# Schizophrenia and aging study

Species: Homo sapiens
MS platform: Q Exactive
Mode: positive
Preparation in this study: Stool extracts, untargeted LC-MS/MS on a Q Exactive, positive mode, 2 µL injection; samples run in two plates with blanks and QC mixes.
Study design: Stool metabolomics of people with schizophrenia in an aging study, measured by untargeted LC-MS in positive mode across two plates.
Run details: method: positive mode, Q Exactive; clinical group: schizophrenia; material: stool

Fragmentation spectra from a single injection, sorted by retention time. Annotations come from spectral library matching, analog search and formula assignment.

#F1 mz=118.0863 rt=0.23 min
118.086 100 precursor | 101.060 81 C5H9O2+ | 72.081 65 C4H10N+ | 100.076 47 C5H10NO+ | 56.050 47 C3H6N+ | 87.044 43 C4H7O2+ | 74.060 42 C3H8NO+ | 55.055 39 C4H7+ | 100.024 34 | 71.069 32 | 70.065 14 C4H8N+ | 102.055 12 C4H8NO2+ | 59.050 11 C3H7O+ | 83.049 10 C5H7O+ | 82.014 9 | 82.065 8 C5H8N+ | 58.066 7 C3H8N+ | 58.954 6 | 105.003 5 | 59.073 5 | 102.063 4 | 101.025 4
What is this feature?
The ion is C5H12NO2+.

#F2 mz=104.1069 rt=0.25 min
104.107 100 precursor | 60.081 15 C3H10N+ protonated trimethylamine | 58.066 10 C3H8N+ dimethyliminium | 87.044 2 | 76.026 1 | 86.060 1 | 60.045 1 | 61.084 1 | 69.034 1
Annotation?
Choline, C[N+](C)(C)CCO; C5H14NO, [M]+. No standard was run.
Possible structures for C5H14NO [M]+ (probability): Choline, C[N+](C)(C)CCO: 93%; other: 7%

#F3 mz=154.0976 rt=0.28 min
95.060 100 C5H7N2+ | 112.087 48 C5H10N3+ | 70.065 48 C4H8N+ | 137.071 42 C7H9N2O+ | 154.097 37 precursor | 136.087 22 C7H10N3+ | 110.071 14 C5H8N3+ | 96.064 6 | 109.076 3 | 130.017 3 | 110.060 2 | 96.044 2 | 126.055 2 | 113.090 2 | 102.022 2 | 138.075 1 | 83.060 1 | 128.082 1 | 138.055 1 | 133.035 1 | 143.050 1 | 113.964 1
Annotation?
The ion is C7H12N3O+.

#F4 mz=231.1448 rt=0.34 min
231.145 100 precursor | 86.096 60 C5H12N+ | 100.076 46 C5H10NO+ | 172.097 43 C8H14NO3+ | 70.065 27 C4H8N+ | 158.092 23 C6H12N3O2+ | 214.119 20 C9H16N3O3+ | 175.119 19 C6H15N4O2+ | 115.087 19 C5H11N2O+ | 171.113 19 C8H15N2O2+ | 116.071 18 C5H10NO2+ | 113.071 11 C5H9N2O+ | 158.081 10 C7H12NO3+ | 184.108 10 C8H14N3O2+ | 112.087 10 C5H10N3+ | 72.081 9 C4H10N+ | 152.071 8 C8H10NO2+ | 186.113 7 | 74.060 6 C3H8NO+ | 60.056 6 | 101.079 6 | 114.091 5 C6H12NO+
Best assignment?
C9H19N4O3+; most likely C9H18N4O3 as [M+H]+. No structure assigned.

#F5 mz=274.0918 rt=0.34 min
130.050 100 C5H8NO3+ | 97.028 65 C5H5O2+ | 238.071 61 C11H12NO5+ | 125.071 34 | 138.055 33 C7H8NO2+ | 84.044 27 C4H6NO+ | 230.139 23 | 86.096 22 C5H12N+ | 192.066 21 C10H10NO3+ | 142.050 20 C6H8NO3+ | 256.081 18 C11H14NO6+ | 109.028 18 C6H5O2+ | 84.081 17 C5H10N+ | 258.133 16 | 126.055 15 C6H8NO2+ | 70.065 15 C4H8N+ | 164.071 14 C9H10NO2+ | 132.102 13 | 159.113 12 | 114.055 12 C5H8NO2+ | 226.071 11 C10H12NO5+ | 127.039 11 C6H7O3+
Best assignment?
The ion is C11H16NO7+.
Possible structures for C11H17NO8 [M+H-H2O]+ (probability): N-Fructosyl pyroglutamate, O=C(O)C1CCC(=O)N1CC1(O)OC(CO)C(O)C1O: 12%; O=C(O)C1CCC(=O)N1CC1(O)OCC(O)C(O)C1O: 7%; O=C(CN1C(=O)CCC1C(=O)O)C(O)C(O)C(O)CO: 4%; other: 77%

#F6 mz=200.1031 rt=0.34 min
200.103 100 precursor | 182.093 67 C8H12N3O2+ | 154.097 49 C7H12N3O+ | 70.065 21 C4H8N+ | 171.088 19 | 114.066 18 C4H8N3O+ | 72.081 18 C4H10N+ | 87.044 17 C4H7O2+ | 126.055 14 C6H8NO2+ | 84.081 11 C5H10N+ | 130.086 11 C6H12NO2+ | 128.071 10 C6H10NO2+ | 156.065 10 C7H10NO3+ | 102.055 8 C4H8NO2+ | 102.091 8 C5H12NO+ | 86.096 7 C5H12N+ | 112.076 7 C6H10NO+ | 156.102 7 | 108.044 6 C6H6NO+ | 142.086 6 C7H12NO2+ | 86.060 6 C4H8NO+ | 183.096 6
Annotation?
The ion is C8H14N3O3+.

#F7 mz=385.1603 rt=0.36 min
204.087 100 C8H14NO5+ | 186.076 79 C8H12NO4+ | 182.081 64 C9H12NO3+ | 132.102 58 C6H14NO2+ | 165.055 42 C9H9O3+ | 86.096 39 C5H12N+ | 136.076 33 C8H10NO+ | 121.065 19 C8H9O+ | 70.065 18 C4H8N+ | 130.050 12 C5H8NO3+ | 138.055 10 C7H8NO2+ | 138.091 9 C8H12NO+ | 205.090 8 | 142.050 8 C6H8NO3+ | 84.044 7 C4H6NO+ | 175.119 7 | 114.055 7 C5H8NO2+ | 84.081 7 C5H10N+ | 173.092 6 C7H13N2O3+ | 187.108 6 C8H15N2O3+ | 187.080 6 | 195.113 5 C10H15N2O2+
What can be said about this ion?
C17H25N2O8+; most likely C17H24N2O8 as [M+H]+. No structure assigned. Likely class: Carboxylic acids and derivatives.
Possible structures for C17H24N2O8 [M+H]+ (probability): O=C(CCC(NCC(O)CO)C(=O)O)NC(Cc1ccc(O)cc1)C(=O)O (in silico): 22%; other: 78%

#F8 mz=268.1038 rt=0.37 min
136.062 100 C5H6N5+ | 152.057 83 C5H6N5O+ | 137.046 69 C5H5N4O+ | 268.104 8 precursor | 153.060 5 | 117.055 3 | 138.049 2 | 153.054 2 | 99.044 1 | 153.041 1 | 73.029 1 | 84.081 1
Identity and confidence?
C10H14N5O4+; most likely C10H13N5O4 as [M+H]+. No structure assigned. Likely class: Purine nucleosides.
Possible structures for C10H13N5O4 [M+H]+ (probability): 2'-Deoxyguanosine, N=c1nc(O)c2ncn(C3CC(O)C(CO)O3)c2[nH]1: 14%; other: 86%

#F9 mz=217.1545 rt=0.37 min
129.102 100 C6H13N2O+ | 84.081 81 C5H10N+ | 130.086 51 C6H12NO2+ | 217.155 42 precursor | 147.113 34 C6H15N2O2+ | 74.060 27 C3H8NO+ | 200.128 15 C10H18NO3+ | 70.065 12 C4H8N+ | 154.123 12 C9H16NO+ | 71.049 9 C4H7O+ | 200.092 9 | 181.134 8 C10H17N2O+ | 130.106 7 | 72.081 7 C4H10N+ | 199.144 7 C10H19N2O2+ | 173.129 7 | 118.086 6 | 85.084 5 | 71.069 4 | 86.096 4 C5H12N+ | 112.076 4 C6H10NO+ | 116.071 4 C5H10NO2+
Best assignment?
C10H20N2O3, seen as [M+H]+. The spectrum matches Lys-C4:0, CCCC(=O)NC(CCCCN)C(=O)O (MSI level 2). Ambiguous: C4:0 N-Acyl Lysine (CCCC(=O)NCCCCC(N)C(=O)O) fits too.

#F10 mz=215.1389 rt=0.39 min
70.065 100 C4H8N+ | 215.139 24 precursor | 116.071 14 C5H10NO2+ | 72.081 8 C4H10N+ | 84.081 8 C5H10N+ | 129.102 8 C6H13N2O+ | 130.086 6 C6H12NO2+ | 71.069 5 | 169.133 3 | 147.113 3 | 154.123 1 | 198.076 1 | 152.071 1
Annotation?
C10H19N2O3+; most likely C10H18N2O3 as [M+H]+. No structure assigned.
Possible structures for C10H18N2O3 [M+H]+ (probability): H-Pro-Val-OH, CC(C)C(NC(=O)C1CCCN1)C(=O)O: 16%; other: 84%

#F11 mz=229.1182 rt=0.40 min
229.118 100 precursor | 211.108 65 C10H15N2O3+ | 193.097 41 C10H13N2O2+ | 96.044 35 C5H6NO+ | 138.103 29 | 123.055 26 C6H7N2O+ | 175.087 23 C10H11N2O+ | 70.065 22 C4H8N+ | 194.056 15 | 139.087 15 C7H11N2O+ | 193.072 14 C10H11NO3+• | 147.092 14 C9H11N2+ | 151.087 13 C8H11N2O+ | 81.034 13 C5H5O+ | 80.050 12 C5H6N+ | 184.108 11 | 168.077 9 | 98.060 9 C5H8NO+ | 194.082 9 | 115.087 8 C5H11N2O+ | 133.076 8 C8H9N2+ | 132.012 8
Identity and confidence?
C10H17N2O4+; most likely C10H16N2O4 as [M+H]+. No structure assigned.

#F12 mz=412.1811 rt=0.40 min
204.087 100 C8H14NO5+ | 138.055 96 C7H8NO2+ | 126.055 53 C6H8NO2+ | 186.076 43 C8H12NO4+ | 168.065 36 C8H10NO3+ | 144.066 25 C6H10NO3+ | 164.107 15 C10H14NO+ | 205.090 11 | 250.128 10 C10H20NO6+ | 84.044 8 C4H6NO+ | 139.059 7 | 98.060 5 C5H8NO+ | 96.044 4 | 60.045 3 | 127.059 3 | 169.069 3 | 127.039 3 | 132.102 3 | 412.186 3 precursor | 187.080 3 | 70.065 2 | 109.029 2
What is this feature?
C16H30NO11+; most likely C16H29NO11 as [M+H]+. No structure assigned. Likely class: Organooxygen compounds.
Possible structures for C16H29NO11 [M+H]+ (probability): CCOC1OC(CO)C(O)C(OC2OC(CO)C(O)C(O)C2O)C1NC(C)=O (in silico): 19%; other: 81%

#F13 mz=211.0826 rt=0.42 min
123.055 100 C6H7N2O+ | 96.044 93 C5H6NO+ | 194.056 20 C8H8N3O3+ | 195.077 17 | 125.071 15 C6H9N2O+ | 193.072 14 C8H9N4O2+ | 150.066 13 C7H8N3O+ | 80.050 13 C5H6N+ | 152.071 11 | 94.052 10 | 83.060 8 C4H7N2+ | 99.019 8 C3H3N2O2+ | 122.071 8 C6H8N3+ | 95.060 8 C5H7N2+ | 124.059 7 | 166.061 7 C7H8N3O2+ | 97.048 5 | 111.055 5 C5H7N2O+ | 194.081 5 | 167.070 4 | 95.036 4 | 70.065 4 C4H8N+
Best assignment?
The ion is C8H11N4O3+.

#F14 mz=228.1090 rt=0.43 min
96.044 100 C5H6NO+ | 123.055 74 C6H7N2O+ | 194.056 60 | 211.108 46 | 193.072 45 C8H9N4O2+ | 80.050 21 C5H6N+ | 139.087 15 C7H11N2O+ | 70.065 14 C4H8N+ | 168.077 13 C7H10N3O2+ | 150.066 12 C7H8N3O+ | 193.097 11 | 167.082 10 | 211.144 9 | 122.071 8 C6H8N3+ | 94.053 7 | 97.048 7 | 132.012 7 | 195.060 6 | 99.019 6 C3H3N2O2+ | 84.081 6 C5H10N+ | 175.087 5 | 95.060 5 C5H7N2+
Best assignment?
The ion is C8H14N5O3+. Another ion of the same compound would help confirm this.

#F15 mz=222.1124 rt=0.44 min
107.049 100 C7H7O+ | 116.071 96 C5H10NO2+ | 70.065 15 C4H8N+ | 108.052 8 | 206.092 7 | 117.074 6 | 222.112 5 precursor | 112.051 3 | 108.045 2 | 102.025 1 | 164.082 1 | 206.045 1 | 86.060 1 | 142.044 1
Which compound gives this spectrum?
C12H16NO3+; most likely C12H15NO3 as [M+H]+. No structure assigned. Likely class: Carboxylic acids and derivatives.

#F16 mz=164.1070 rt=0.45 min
164.107 100 precursor | 147.081 78 C10H11O+ | 148.084 9 | 135.081 7 C9H11O+ | 119.086 6 C9H11+ | 120.081 5 C8H10N+ | 147.048 4 | 91.054 4 C7H7+ | 121.065 3 | 123.044 3 | 119.053 3 | 104.053 2 | 81.070 2 | 107.049 2 | 56.050 2 | 85.028 1 | 101.060 1 | 119.049 1 | 148.039 1 | 132.057 1 | 61.029 1 | 74.024 1
Identity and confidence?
The ion is C10H14NO+.

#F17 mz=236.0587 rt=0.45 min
218.048 100 C8H12NO4S+ | 172.043 72 C7H10NO2S+ | 84.081 53 C5H10N+ | 130.087 47 C6H12NO2+ | 144.102 24 C7H14NO2+ | 174.022 21 C6H8NO3S+ | 70.065 14 C4H8N+ | 68.050 14 C4H6N+ | 236.059 13 precursor | 190.108 13 | 86.097 12 C5H12N+ | 192.066 12 | 219.052 11 | 192.088 10 | 200.038 10 C8H10NO3S+ | 219.113 9 | 173.047 9 | 69.034 8 C4H5O+ | 193.098 8 | 190.053 8 C7H12NO3S+ | 192.102 8 | 87.044 8 C4H7O2+
Best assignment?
C8H14NO5S+; most likely C8H13NO5S as [M+H]+. No structure assigned.

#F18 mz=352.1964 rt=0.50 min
258.134 100 C12H20NO5+ | 334.186 36 C15H28NO7+ | 113.060 24 C6H9O2+ | 212.128 21 | 120.081 15 C8H10N+ | 259.137 14 | 252.095 13 | 86.096 13 C5H12N+ | 97.028 13 C5H5O2+ | 288.180 12 C14H26NO5+ | 143.058 11 | 166.086 10 C9H12NO2+ | 132.102 9 C6H14NO2+ | 335.189 8 | 155.043 8 | 210.113 8 | 84.081 7 C5H10N+ | 234.085 6 | 127.039 5 C6H7O3+ | 144.102 5 C7H14NO2+ | 81.034 5 C5H5O+ | 168.102 4 C9H14NO2+
What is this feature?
The ion is C15H30NO8+. Likely class: Carboxylic acids and derivatives.

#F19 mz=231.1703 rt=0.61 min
129.102 100 C6H13N2O+ | 84.081 93 C5H10N+ | 74.060 79 C3H8NO+ | 130.086 50 C6H12NO2+ | 231.170 45 precursor | 147.113 36 C6H15N2O2+ | 132.102 22 C6H14NO2+ | 70.065 19 C4H8N+ | 187.144 15 C9H19N2O2+ | 168.138 14 C10H18NO+ | 57.070 14 C4H9+ | 86.096 14 C5H12N+ | 85.065 10 C5H9O+ | 71.069 9 | 56.050 6 C3H6N+ | 185.092 6 | 215.139 6 C10H19N2O3+ | 213.160 5 C11H21N2O2+ | 214.144 5 C11H20NO3+ | 85.084 5 | 195.149 5 C11H19N2O+ | 85.028 4 C4H5O2+
Best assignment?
C11H23N2O3+; most likely C11H22N2O3 as [M+H]+. No structure assigned. Likely class: Carboxylic acids and derivatives.
Possible structures for C11H22N2O3 [M+H]+ (probability): 6-amino-2-(3-methylbutanoylamino)hexanoic acid, CC(C)CC(=O)NC(CCCCN)C(=O)O: 11%; other: 89%

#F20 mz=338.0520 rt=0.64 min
189.027 100 C5H9N4S2+ (piece *SCc1csc(N=C(N)N)n1) | 71.061 25 C3H7N2+ | 155.039 18 C5H7N4S+ (piece *Cc1csc(N=C(N)N)n1) | 259.079 15 C8H15N6S2+ (piece *N=C(N)CCSCc1csc(N=C(N)N)n1) | 191.022 5 | 190.031 5 | 260.083 1 | 242.053 1
Identity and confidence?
famotidine, NC(N)=Nc1nc(CSCCC(N)=NS(N)(=O)=O)cs1; C8H15N7O2S3, [M+H]+. No standard was run. Likely class: Azoles.
Possible structures for C8H15N7O2S3 [M+H]+ (probability): famotidine, NC(N)=Nc1nc(CSCCC(N)=NS(N)(=O)=O)cs1: 95%; other: 5%

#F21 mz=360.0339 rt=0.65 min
281.061 100 C8H14N6NaS2+ | 239.039 32 C7H12N4NaS2+ | 282.065 10 | 129.102 9 | 211.008 8 C5H8N4NaS2+ | 84.081 6 | 283.057 6 | 193.982 4 C5H5N3NaS2+ | 240.044 3 | 155.039 2 C5H7N4S+ (piece *Cc1csc(N=C(N)N)n1) | 360.034 2 precursor | 241.035 2 | 86.096 2 | 168.986 1 C4H6N2NaS2+ | 264.035 1 C8H11N5NaS2+
Identity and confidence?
Putatively famotidine (C8H15N7O2S3, [M+Na]+): NC(N)=Nc1nc(CSCCC(N)=NS(N)(=O)=O)cs1

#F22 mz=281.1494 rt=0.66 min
136.076 100 C8H10NO+ tyrosine immonium | 72.081 13 C4H10N+ valine immonium | 137.079 11 | 281.149 11 precursor | 119.049 4 C8H7O+ | 116.071 4 C5H10NO2+ (piece *NC(C(=O)O)C(C)C) | 235.144 4 C13H19N2O2+ | 121.065 3 C8H9O+ | 264.123 2 C14H18NO4+ | 91.054 2 C7H7+ benzyl/tropylium | 118.086 2 C5H12NO2+ (piece *NC(C(=O)O)C(C)C) | 117.074 2 | 182.081 2 C9H12NO3+ | 70.065 2 C4H8N+ | 236.128 1 C13H18NO3+ | 123.079 1 | 81.034 1
Annotation?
Putatively Tyrosyl-Valine (C14H20N2O4, [M+H]+): CC(C)C(NC(=O)C(N)Cc1ccc(O)cc1)C(=O)O. (Carboxylic acids and derivatives)

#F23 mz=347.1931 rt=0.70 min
74.060 100 C3H8NO+ | 188.103 93 C7H14N3O3+ | 216.098 92 C8H14N3O4+ | 105.066 66 C3H9N2O2+ | 86.096 60 C5H12N+ | 60.045 60 C2H6NO+ | 171.077 58 C7H11N2O3+ | 143.082 57 C6H11N2O2+ | 284.160 38 C13H22N3O4+ | 233.149 34 C10H21N2O4+ | 87.055 31 C3H7N2O+ | 243.134 27 C11H19N2O4+ | 129.066 27 C5H9N2O2+ | 329.182 27 C14H25N4O5+ | 181.061 26 C8H9N2O3+ | 197.129 24 C10H17N2O2+ | 170.093 24 C7H12N3O2+ | 84.081 23 C5H10N+ | 84.044 23 C4H6NO+ | 70.065 22 C4H8N+ | 132.102 21 C6H14NO2+ | 72.081 20 C4H10N+
Which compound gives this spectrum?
C14H27N4O6+; most likely C14H26N4O6 as [M+H]+. No structure assigned. Likely class: Polypeptides.
Possible structures for C14H26N4O6 [M+H]+ (probability): Asn-Thr-Leu, CC(C)CC(NC(=O)C(NC(=O)C(N)CC(N)=O)C(C)O)C(=O)O: 13%; Asn-Thr-Ile, CCC(C)C(NC(=O)C(NC(=O)C(N)CC(N)=O)C(C)O)C(=O)O: 6%; other: 81%

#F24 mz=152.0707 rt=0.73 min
152.071 100 precursor | 110.060 86 C6H8NO+ | 111.063 6 | 134.060 3 | 125.071 3 | 59.050 2 | 111.044 2 | 130.017 2 | 128.019 1 | 135.055 1 | 109.076 1 | 92.049 1 | 129.020 1
Identity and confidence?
The ion is C8H10NO2+.

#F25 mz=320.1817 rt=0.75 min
116.071 100 C5H10NO2+ | 161.092 63 C6H13N2O3+ | 143.082 62 C6H11N2O2+ | 86.096 57 C5H12N+ | 189.087 51 C7H13N2O4+ | 72.081 39 C4H10N+ | 98.060 22 C5H8NO+ | 132.102 20 C6H14NO2+ | 74.060 17 C3H8NO+ | 211.087 16 | 60.045 16 C2H6NO+ | 70.065 13 C4H8N+ | 302.171 13 C13H24N3O5+ | 301.119 11 | 252.025 10 | 302.121 10 | 233.149 9 C10H21N2O4+ | 197.129 9 C10H17N2O2+ | 244.165 9 C11H22N3O3+ | 84.081 9 C5H10N+ | 117.074 8 | 185.165 8 C10H21N2O+
Annotation?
C13H26N3O6+; most likely C13H25N3O6 as [M+H]+. No structure assigned.
Possible structures for C13H25N3O6 [M+H]+ (probability): Ser-Thr-Ile, CCC(C)C(NC(=O)C(NC(=O)C(N)CO)C(C)O)C(=O)O: 10%; Ser-Thr-Leu, CC(C)CC(NC(=O)C(NC(=O)C(N)CO)C(C)O)C(=O)O: 10%; other: 80%
